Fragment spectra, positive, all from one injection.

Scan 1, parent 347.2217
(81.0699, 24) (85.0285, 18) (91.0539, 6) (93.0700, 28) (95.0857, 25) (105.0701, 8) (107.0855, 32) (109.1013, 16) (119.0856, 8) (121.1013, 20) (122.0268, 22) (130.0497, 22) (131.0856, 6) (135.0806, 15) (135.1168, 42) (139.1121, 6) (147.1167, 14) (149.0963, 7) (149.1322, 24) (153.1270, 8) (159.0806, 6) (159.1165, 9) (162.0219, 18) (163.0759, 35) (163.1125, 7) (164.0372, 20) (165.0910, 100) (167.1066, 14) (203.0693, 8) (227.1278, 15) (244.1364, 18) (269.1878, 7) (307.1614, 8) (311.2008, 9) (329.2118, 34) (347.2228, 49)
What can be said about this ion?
The ion is C21H31O4+. Eluted at 3.7 min.
Assigned peaks: 347.2228 = C21H31O4+ precursor; 329.2118 = C21H29O3+; 311.2008 = C21H27O2+; 227.1278 = C12H19O4+; 203.0693 = C12H11O3+; 167.1066 = C10H15O2+; 165.0910 = C10H13O2+; 163.1125 = C11H15O+; 163.0759 = C10H11O2+; 159.1165 = C12H15+; 159.0806 = C11H11O+; 153.1270 = C10H17O+; 149.1322 = C11H17+; 149.0963 = C10H13O+; 147.1167 = C11H15+; 139.1121 = C9H15O+; 135.1168 = C10H15+; 135.0806 = C9H11O+; 131.0856 = C10H11+; 121.1013 = C9H13+; 119.0856 = C9H11+; 109.1013 = C8H13+; 107.0855 = C8H11+; 105.0701 = C8H9+; 95.0857 = C7H11+; 93.0700 = C7H9+; 91.0539 = C7H7+; 85.0285 = C4H5O2+; 81.0699 = C6H9+

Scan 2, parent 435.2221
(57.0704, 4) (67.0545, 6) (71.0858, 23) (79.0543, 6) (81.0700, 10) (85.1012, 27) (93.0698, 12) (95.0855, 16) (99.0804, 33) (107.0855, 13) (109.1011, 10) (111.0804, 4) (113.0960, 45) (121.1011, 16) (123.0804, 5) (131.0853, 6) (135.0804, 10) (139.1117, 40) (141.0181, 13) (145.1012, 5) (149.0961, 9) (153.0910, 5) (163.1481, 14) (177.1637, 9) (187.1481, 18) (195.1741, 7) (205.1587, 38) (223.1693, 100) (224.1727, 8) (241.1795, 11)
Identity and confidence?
C20H35O10+; most likely C20H34O10 as [M+H]+. No structure assigned. Class: Fatty Acyls. Eluted at 3.7 min.
Assigned peaks: 241.1795 = C14H25O3+; 223.1693 = C14H23O2+; 205.1587 = C14H21O+; 195.1741 = C13H23O+; 187.1481 = C14H19+; 177.1637 = C13H21+; 163.1481 = C12H19+; 153.0910 = C9H13O2+; 149.0961 = C10H13O+; 145.1012 = C11H13+; 141.0181 = C6H5O4+; 139.1117 = C9H15O+; 135.0804 = C9H11O+; 131.0853 = C10H11+; 123.0804 = C8H11O+; 121.1011 = C9H13+; 113.0960 = C7H13O+; 111.0804 = C7H11O+; 109.1011 = C8H13+; 107.0855 = C8H11+; 99.0804 = C6H11O+; 95.0855 = C7H11+; 93.0698 = C7H9+; 85.1012 = C6H13+; 81.0700 = C6H9+; 79.0543 = C6H7+; 71.0858 = C5H11+; 67.0545 = C5H7+; 57.0704 = C4H9+

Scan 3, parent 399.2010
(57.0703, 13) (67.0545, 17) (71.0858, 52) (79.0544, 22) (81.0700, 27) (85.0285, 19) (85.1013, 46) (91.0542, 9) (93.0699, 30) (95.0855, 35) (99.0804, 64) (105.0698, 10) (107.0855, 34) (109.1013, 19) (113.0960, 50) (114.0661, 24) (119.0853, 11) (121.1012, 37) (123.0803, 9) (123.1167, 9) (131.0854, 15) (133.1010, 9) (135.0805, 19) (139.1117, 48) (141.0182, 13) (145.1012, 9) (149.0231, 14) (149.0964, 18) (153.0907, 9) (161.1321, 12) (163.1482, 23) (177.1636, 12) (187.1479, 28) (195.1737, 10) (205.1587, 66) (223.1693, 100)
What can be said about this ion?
The ion is C20H31O8+. Eluted at 3.8 min.
Assigned peaks: 223.1693 = C14H23O2+; 205.1587 = C14H21O+; 195.1737 = C13H23O+; 187.1479 = C14H19+; 177.1636 = C13H21+; 163.1482 = C12H19+; 161.1321 = C12H17+; 153.0907 = C9H13O2+; 149.0964 = C10H13O+; 149.0231 = C8H5O3+; 145.1012 = C11H13+; 141.0182 = C6H5O4+; 139.1117 = C9H15O+; 135.0805 = C9H11O+; 133.1010 = C10H13+; 131.0854 = C10H11+; 123.1167 = C9H15+; 123.0803 = C8H11O+; 121.1012 = C9H13+; 119.0853 = C9H11+; 113.0960 = C7H13O+; 109.1013 = C8H13+; 107.0855 = C8H11+; 105.0698 = C8H9+; 99.0804 = C6H11O+; 95.0855 = C7H11+; 93.0699 = C7H9+; 91.0542 = C7H7+; 85.1013 = C6H13+; 85.0285 = C4H5O2+; 81.0700 = C6H9+; 79.0544 = C6H7+; 71.0858 = C5H11+; 67.0545 = C5H7+; 57.0703 = C4H9+

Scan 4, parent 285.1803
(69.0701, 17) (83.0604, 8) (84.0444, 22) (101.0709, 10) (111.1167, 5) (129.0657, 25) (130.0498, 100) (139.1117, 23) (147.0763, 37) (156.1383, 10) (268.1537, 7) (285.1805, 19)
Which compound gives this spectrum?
The ion is C14H25N2O4+. Eluted at 3.8 min.
Assigned peaks: 285.1805 = C14H25N2O4+ precursor; 268.1537 = C14H22NO4+; 156.1383 = C9H18NO+; 147.0763 = C5H11N2O3+; 139.1117 = C9H15O+; 130.0498 = C5H8NO3+; 129.0657 = C5H9N2O2+; 111.1167 = C8H15+; 101.0709 = C4H9N2O+; 84.0444 = C4H6NO+; 83.0604 = C4H7N2+; 69.0701 = C5H9+

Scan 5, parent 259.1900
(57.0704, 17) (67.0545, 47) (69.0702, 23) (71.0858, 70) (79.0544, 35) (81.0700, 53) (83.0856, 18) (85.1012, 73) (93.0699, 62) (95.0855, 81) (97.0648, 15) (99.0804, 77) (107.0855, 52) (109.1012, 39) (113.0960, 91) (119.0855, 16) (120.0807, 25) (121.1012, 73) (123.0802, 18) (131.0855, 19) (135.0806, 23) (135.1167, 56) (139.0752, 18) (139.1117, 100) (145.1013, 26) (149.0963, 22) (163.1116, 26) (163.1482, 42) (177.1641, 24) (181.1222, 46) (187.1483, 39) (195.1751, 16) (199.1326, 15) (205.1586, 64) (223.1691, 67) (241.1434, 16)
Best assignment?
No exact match. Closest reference: FA 18:1;O2 ([M+H]+ 315.2530), shifted by -56.0626 (-C4H8). Ion C14H27O4+, neutral C14H26O4. The scaffold is a hypothesis. Eluted at 3.8 min.
Assigned peaks: 223.1691 = C14H23O2+; 205.1586 = C14H21O+; 187.1483 = C14H19+; 163.1482 = C12H19+; 163.1116 = C11H15O+; 145.1013 = C11H13+; 139.0752 = C8H11O2+; 135.1167 = C10H15+; 121.1012 = C9H13+; 119.0855 = C9H11+; 113.0960 = C7H13O+; 109.1012 = C8H13+; 107.0855 = C8H11+; 99.0804 = C6H11O+; 97.0648 = C6H9O+; 95.0855 = C7H11+; 93.0699 = C7H9+; 85.1012 = C6H13+; 83.0856 = C6H11+; 81.0700 = C6H9+; 79.0544 = C6H7+; 71.0858 = C5H11+; 69.0702 = C5H9+; 67.0545 = C5H7+; 57.0704 = C4H9+

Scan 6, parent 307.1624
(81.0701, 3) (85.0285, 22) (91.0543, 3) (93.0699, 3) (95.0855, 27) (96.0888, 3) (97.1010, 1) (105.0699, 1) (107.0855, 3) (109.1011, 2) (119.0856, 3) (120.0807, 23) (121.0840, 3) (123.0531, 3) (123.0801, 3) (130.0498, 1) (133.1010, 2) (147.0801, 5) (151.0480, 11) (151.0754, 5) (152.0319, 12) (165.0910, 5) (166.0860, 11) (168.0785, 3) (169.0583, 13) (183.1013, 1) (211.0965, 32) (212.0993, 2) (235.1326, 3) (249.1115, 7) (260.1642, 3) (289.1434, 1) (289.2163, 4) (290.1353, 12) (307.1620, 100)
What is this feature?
C14H24N2NaO4+; most likely C14H24N2O4 as [M+Na]+. No structure assigned. Eluted at 3.8 min.
Assigned peaks: 307.1620 = C14H24N2NaO4+ precursor; 290.1353 = C14H21NNaO4+; 235.1326 = C14H19O3+; 211.0965 = C11H15O4+; 183.1013 = C10H15O3+; 169.0583 = C5H10N2NaO3+; 166.0860 = C9H12NO2+; 165.0910 = C10H13O2+; 152.0319 = C5H7NNaO3+; 151.0754 = C9H11O2+; 151.0480 = C5H8N2NaO2+; 147.0801 = C10H11O+; 133.1010 = C10H13+; 130.0498 = C5H8NO3+; 123.0801 = C8H11O+; 123.0531 = C4H8N2NaO+; 120.0807 = C8H10N+; 119.0856 = C9H11+; 109.1011 = C8H13+; 107.0855 = C8H11+; 105.0699 = C8H9+; 97.1010 = C7H13+; 95.0855 = C7H11+; 93.0699 = C7H9+; 91.0543 = C7H7+; 85.0285 = C4H5O2+; 81.0701 = C6H9+

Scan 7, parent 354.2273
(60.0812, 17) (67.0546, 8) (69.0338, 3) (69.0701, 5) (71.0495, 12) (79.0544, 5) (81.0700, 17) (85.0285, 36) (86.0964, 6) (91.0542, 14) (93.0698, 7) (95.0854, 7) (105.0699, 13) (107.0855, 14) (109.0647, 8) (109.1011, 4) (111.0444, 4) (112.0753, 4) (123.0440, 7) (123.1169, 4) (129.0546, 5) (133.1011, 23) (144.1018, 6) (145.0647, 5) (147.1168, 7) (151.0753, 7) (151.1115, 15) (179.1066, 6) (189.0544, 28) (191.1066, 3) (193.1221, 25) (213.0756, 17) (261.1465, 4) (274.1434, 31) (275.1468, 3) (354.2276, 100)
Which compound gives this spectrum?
Fragments are those of a acylcarnitine. Mass fits CAR 12:3;O, C19H31NO5, as [M+H]+. Eluted at 3.8 min.
Assigned peaks: 354.2276 = C19H32NO5+ precursor; 274.1434 = C16H20NO3+; 213.0756 = C10H13O5+; 193.1221 = C12H17O2+; 191.1066 = C12H15O2+; 189.0544 = C11H9O3+; 179.1066 = C11H15O2+; 151.1115 = C10H15O+; 151.0753 = C9H11O2+; 147.1168 = C11H15+; 145.0647 = C10H9O+; 144.1018 = C7H14NO2+; 133.1011 = C10H13+; 129.0546 = C6H9O3+; 123.1169 = C9H15+; 123.0440 = C7H7O2+; 112.0753 = C6H10NO+; 111.0444 = C6H7O2+; 109.1011 = C8H13+; 109.0647 = C7H9O+; 107.0855 = C8H11+; 105.0699 = C8H9+; 95.0854 = C7H11+; 93.0698 = C7H9+; 91.0542 = C7H7+; 86.0964 = C5H12N+; 85.0285 = C4H5O2+; 81.0700 = C6H9+; 79.0544 = C6H7+; 71.0495 = C4H7O+; 69.0701 = C5H9+; 69.0338 = C4H5O+; 67.0546 = C5H7+; 60.0812 = C3H10N+

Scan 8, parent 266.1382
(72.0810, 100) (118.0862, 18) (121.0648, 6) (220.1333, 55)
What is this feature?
The ion is C14H20NO4+. Eluted at 3.8 min.
Assigned peaks: 220.1333 = C13H18NO2+; 121.0648 = C8H9O+; 118.0862 = C5H12NO2+; 72.0810 = C4H10N+

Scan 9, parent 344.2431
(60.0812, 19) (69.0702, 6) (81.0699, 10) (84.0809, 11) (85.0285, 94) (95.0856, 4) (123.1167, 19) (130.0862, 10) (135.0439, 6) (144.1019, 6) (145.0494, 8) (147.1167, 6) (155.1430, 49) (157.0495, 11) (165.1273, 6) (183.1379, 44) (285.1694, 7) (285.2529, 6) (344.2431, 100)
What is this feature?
Level 3: CAR 11:1;O | C18H33NO5 | [M+H]+. Eluted at 3.8 min.
Assigned peaks: 344.2431 = C18H34NO5+ precursor; 285.1694 = C15H25O5+; 183.1379 = C11H19O2+; 165.1273 = C11H17O+; 157.0495 = C7H9O4+; 155.1430 = C10H19O+; 147.1167 = C11H15+; 145.0494 = C6H9O4+; 144.1019 = C7H14NO2+; 135.0439 = C8H7O2+; 130.0862 = C6H12NO2+; 123.1167 = C9H15+; 95.0856 = C7H11+; 85.0285 = C4H5O2+; 84.0809 = C5H10N+; 81.0699 = C6H9+; 69.0702 = C5H9+; 60.0812 = C3H10N+

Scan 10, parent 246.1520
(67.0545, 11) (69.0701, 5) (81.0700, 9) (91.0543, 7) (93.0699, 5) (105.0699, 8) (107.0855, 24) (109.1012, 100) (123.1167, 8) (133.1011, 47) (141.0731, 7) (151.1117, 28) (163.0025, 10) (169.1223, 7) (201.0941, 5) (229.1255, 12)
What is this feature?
The ion is C12H24NO2S+. Eluted at 3.8 min.
Assigned peaks: 229.1255 = C12H21O2S+; 201.0941 = C10H17O2S+; 169.1223 = C10H17O2+; 151.1117 = C10H15O+; 141.0731 = C8H13S+; 133.1011 = C10H13+; 123.1167 = C9H15+; 109.1012 = C8H13+; 107.0855 = C8H11+; 105.0699 = C8H9+; 93.0699 = C7H9+; 91.0543 = C7H7+; 81.0700 = C6H9+; 69.0701 = C5H9+; 67.0545 = C5H7+

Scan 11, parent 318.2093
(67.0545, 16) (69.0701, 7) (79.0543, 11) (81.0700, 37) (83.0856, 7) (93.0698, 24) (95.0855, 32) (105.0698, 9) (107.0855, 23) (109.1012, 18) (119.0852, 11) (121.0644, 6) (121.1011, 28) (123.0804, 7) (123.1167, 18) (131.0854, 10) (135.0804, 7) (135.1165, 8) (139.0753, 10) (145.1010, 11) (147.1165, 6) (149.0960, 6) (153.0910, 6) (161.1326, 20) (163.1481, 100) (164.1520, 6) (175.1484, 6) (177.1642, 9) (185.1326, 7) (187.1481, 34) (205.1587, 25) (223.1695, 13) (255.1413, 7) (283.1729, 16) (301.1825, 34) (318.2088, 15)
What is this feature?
C16H32NO3S+; most likely C16H28O3S as [M+NH4]+. No structure assigned. Eluted at 3.8 min.
Assigned peaks: 318.2088 = C16H32NO3S+ precursor; 301.1825 = C16H29O3S+; 283.1729 = C16H27O2S+; 255.1413 = C14H23O2S+; 223.1695 = C14H23O2+; 205.1587 = C14H21O+; 187.1481 = C14H19+; 185.1326 = C14H17+; 177.1642 = C13H21+; 175.1484 = C13H19+; 163.1481 = C12H19+; 161.1326 = C12H17+; 153.0910 = C9H13O2+; 149.0960 = C10H13O+; 147.1165 = C11H15+; 145.1010 = C11H13+; 139.0753 = C8H11O2+; 135.1165 = C10H15+; 135.0804 = C9H11O+; 131.0854 = C10H11+; 123.1167 = C9H15+; 123.0804 = C8H11O+; 121.1011 = C9H13+; 121.0644 = C8H9O+; 119.0852 = C9H11+; 109.1012 = C8H13+; 107.0855 = C8H11+; 105.0698 = C8H9+; 95.0855 = C7H11+; 93.0698 = C7H9+; 83.0856 = C6H11+; 81.0700 = C6H9+; 79.0543 = C6H7+; 69.0701 = C5H9+; 67.0545 = C5H7+

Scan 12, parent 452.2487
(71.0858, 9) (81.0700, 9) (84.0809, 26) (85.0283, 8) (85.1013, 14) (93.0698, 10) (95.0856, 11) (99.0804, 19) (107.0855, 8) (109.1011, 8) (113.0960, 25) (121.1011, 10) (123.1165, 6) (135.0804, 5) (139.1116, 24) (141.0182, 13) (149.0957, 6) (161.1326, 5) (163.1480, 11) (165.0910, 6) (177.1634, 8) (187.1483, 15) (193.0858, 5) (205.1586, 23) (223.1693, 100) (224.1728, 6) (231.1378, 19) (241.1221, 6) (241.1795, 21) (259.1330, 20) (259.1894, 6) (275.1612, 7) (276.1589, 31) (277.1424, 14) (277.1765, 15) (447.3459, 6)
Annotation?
The ion is C20H38NO10+. Eluted at 3.8 min.
Assigned peaks: 259.1894 = C14H27O4+; 241.1795 = C14H25O3+; 241.1221 = C16H17O2+; 231.1378 = C15H19O2+; 223.1693 = C14H23O2+; 205.1586 = C14H21O+; 193.0858 = C11H13O3+; 187.1483 = C14H19+; 177.1634 = C13H21+; 165.0910 = C10H13O2+; 163.1480 = C12H19+; 161.1326 = C12H17+; 149.0957 = C10H13O+; 141.0182 = C6H5O4+; 139.1116 = C9H15O+; 135.0804 = C9H11O+; 123.1165 = C9H15+; 121.1011 = C9H13+; 113.0960 = C7H13O+; 109.1011 = C8H13+; 107.0855 = C8H11+; 99.0804 = C6H11O+; 95.0856 = C7H11+; 93.0698 = C7H9+; 85.1013 = C6H13+; 85.0283 = C4H5O2+; 81.0700 = C6H9+; 71.0858 = C5H11+

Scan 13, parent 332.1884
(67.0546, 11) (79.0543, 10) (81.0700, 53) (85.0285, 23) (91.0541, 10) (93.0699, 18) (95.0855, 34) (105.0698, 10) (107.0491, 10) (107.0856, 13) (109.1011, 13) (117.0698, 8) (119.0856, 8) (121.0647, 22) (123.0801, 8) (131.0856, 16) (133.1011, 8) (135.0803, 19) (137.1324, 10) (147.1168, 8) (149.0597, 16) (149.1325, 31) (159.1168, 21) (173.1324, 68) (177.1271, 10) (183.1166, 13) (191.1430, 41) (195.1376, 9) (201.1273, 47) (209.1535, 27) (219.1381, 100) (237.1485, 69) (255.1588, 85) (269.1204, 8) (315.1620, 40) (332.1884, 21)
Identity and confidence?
The ion is C16H30NO4S+. Eluted at 3.8 min.
Assigned peaks: 332.1884 = C16H30NO4S+ precursor; 315.1620 = C16H27O4S+; 269.1204 = C14H21O3S+; 255.1588 = C14H23O4+; 237.1485 = C14H21O3+; 219.1381 = C14H19O2+; 209.1535 = C13H21O2+; 201.1273 = C14H17O+; 195.1376 = C12H19O2+; 191.1430 = C13H19O+; 183.1166 = C14H15+; 177.1271 = C12H17O+; 173.1324 = C13H17+; 159.1168 = C12H15+; 149.1325 = C11H17+; 149.0597 = C9H9O2+; 147.1168 = C11H15+; 137.1324 = C10H17+; 135.0803 = C9H11O+; 133.1011 = C10H13+; 131.0856 = C10H11+; 123.0801 = C8H11O+; 121.0647 = C8H9O+; 119.0856 = C9H11+; 117.0698 = C9H9+; 109.1011 = C8H13+; 107.0856 = C8H11+; 107.0491 = C7H7O+; 105.0698 = C8H9+; 95.0855 = C7H11+; 93.0699 = C7H9+; 91.0541 = C7H7+; 85.0285 = C4H5O2+; 81.0700 = C6H9+; 79.0543 = C6H7+; 67.0546 = C5H7+

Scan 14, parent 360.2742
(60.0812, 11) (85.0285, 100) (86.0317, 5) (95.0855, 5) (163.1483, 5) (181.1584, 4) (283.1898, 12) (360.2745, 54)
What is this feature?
[M+H]+ of CAR 12:0;O, C19H37NO5 (rule-based lipid annotation). Eluted at 3.8 min.
Assigned peaks: 360.2745 = C19H38NO5+ precursor; 283.1898 = C16H27O4+; 181.1584 = C12H21O+; 163.1483 = C12H19+; 95.0855 = C7H11+; 85.0285 = C4H5O2+; 60.0812 = C3H10N+

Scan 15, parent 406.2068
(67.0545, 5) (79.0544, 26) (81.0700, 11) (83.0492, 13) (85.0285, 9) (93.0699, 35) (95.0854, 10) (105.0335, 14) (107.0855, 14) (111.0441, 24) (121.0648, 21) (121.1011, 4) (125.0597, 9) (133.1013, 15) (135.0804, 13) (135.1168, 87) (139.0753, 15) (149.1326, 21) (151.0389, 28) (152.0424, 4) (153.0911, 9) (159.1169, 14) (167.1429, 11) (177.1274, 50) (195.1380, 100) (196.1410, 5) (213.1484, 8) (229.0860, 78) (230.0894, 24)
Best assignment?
C18H32NO9+; most likely C18H28O9 as [M+NH4]+. No structure assigned. Eluted at 3.8 min.
Assigned peaks: 213.1484 = C12H21O3+; 195.1380 = C12H19O2+; 177.1274 = C12H17O+; 167.1429 = C11H19O+; 159.1169 = C12H15+; 153.0911 = C9H13O2+; 151.0389 = C8H7O3+; 149.1326 = C11H17+; 139.0753 = C8H11O2+; 135.1168 = C10H15+; 135.0804 = C9H11O+; 133.1013 = C10H13+; 125.0597 = C7H9O2+; 121.1011 = C9H13+; 121.0648 = C8H9O+; 111.0441 = C6H7O2+; 107.0855 = C8H11+; 105.0335 = C7H5O+; 95.0854 = C7H11+; 93.0699 = C7H9+; 85.0285 = C4H5O2+; 83.0492 = C5H7O+; 81.0700 = C6H9+; 79.0544 = C6H7+; 67.0545 = C5H7+

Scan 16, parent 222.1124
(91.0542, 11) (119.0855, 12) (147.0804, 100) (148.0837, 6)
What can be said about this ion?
The ion is C12H16NO3+. Eluted at 3.8 min.
Assigned peaks: 147.0804 = C10H11O+; 119.0855 = C9H11+; 91.0542 = C7H7+

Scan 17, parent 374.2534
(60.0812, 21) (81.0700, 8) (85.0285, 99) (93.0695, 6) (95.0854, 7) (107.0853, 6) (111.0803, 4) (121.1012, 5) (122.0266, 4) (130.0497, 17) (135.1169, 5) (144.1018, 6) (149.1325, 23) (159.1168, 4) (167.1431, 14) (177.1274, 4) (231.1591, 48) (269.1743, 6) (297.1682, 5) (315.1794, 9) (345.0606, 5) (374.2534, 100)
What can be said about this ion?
Fragments are those of a acylcarnitine. Mass fits CAR 12:1;O2, C19H35NO6, as [M+H]+. Only the carbons, unsaturation and extra oxygens of the chain are known. Eluted at 3.8 min.
Assigned peaks: 374.2534 = C19H36NO6+ precursor; 315.1794 = C16H27O6+; 297.1682 = C16H25O5+; 269.1743 = C15H25O4+; 231.1591 = C12H23O4+; 177.1274 = C12H17O+; 167.1431 = C11H19O+; 159.1168 = C12H15+; 149.1325 = C11H17+; 144.1018 = C7H14NO2+; 135.1169 = C10H15+; 130.0497 = C5H8NO3+; 121.1012 = C9H13+; 111.0803 = C7H11O+; 107.0853 = C8H11+; 95.0854 = C7H11+; 93.0695 = C7H9+; 85.0285 = C4H5O2+; 81.0700 = C6H9+; 60.0812 = C3H10N+

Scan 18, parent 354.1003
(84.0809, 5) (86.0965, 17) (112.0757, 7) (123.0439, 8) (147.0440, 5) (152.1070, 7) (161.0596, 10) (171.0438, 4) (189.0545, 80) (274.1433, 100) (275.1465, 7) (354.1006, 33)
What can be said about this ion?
C16H20NO6S+; most likely C16H19NO6S as [M+H]+. No structure assigned. Eluted at 3.9 min.
Ranked candidates for C16H19NO6S [M+H]+: O=C(C=CC=Cc1ccc(O)c(OS(=O)(=O)O)c1)N1CCCCC1 (in silico): 8%; O=C(C=CC=Cc1ccc(OS(=O)(=O)O)c(O)c1)N1CCCCC1 (in silico): 7%; other: 85%
Assigned peaks: 354.1006 = C16H20NO6S+ precursor; 274.1433 = C16H20NO3+; 189.0545 = C11H9O3+; 171.0438 = C11H7O2+; 161.0596 = C10H9O2+; 152.1070 = C9H14NO+; 147.0440 = C9H7O2+; 123.0439 = C7H7O2+; 112.0757 = C6H10NO+; 86.0965 = C5H12N+; 84.0809 = C5H10N+

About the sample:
Organism or sample type: Homo sapiens
Mass spectrometer: Q Exactive
Method: C18 RP-UHPLC, positive mode, Q Exactive
Material: urine
Dataset: IIN - Seed Urine Data
MassIVE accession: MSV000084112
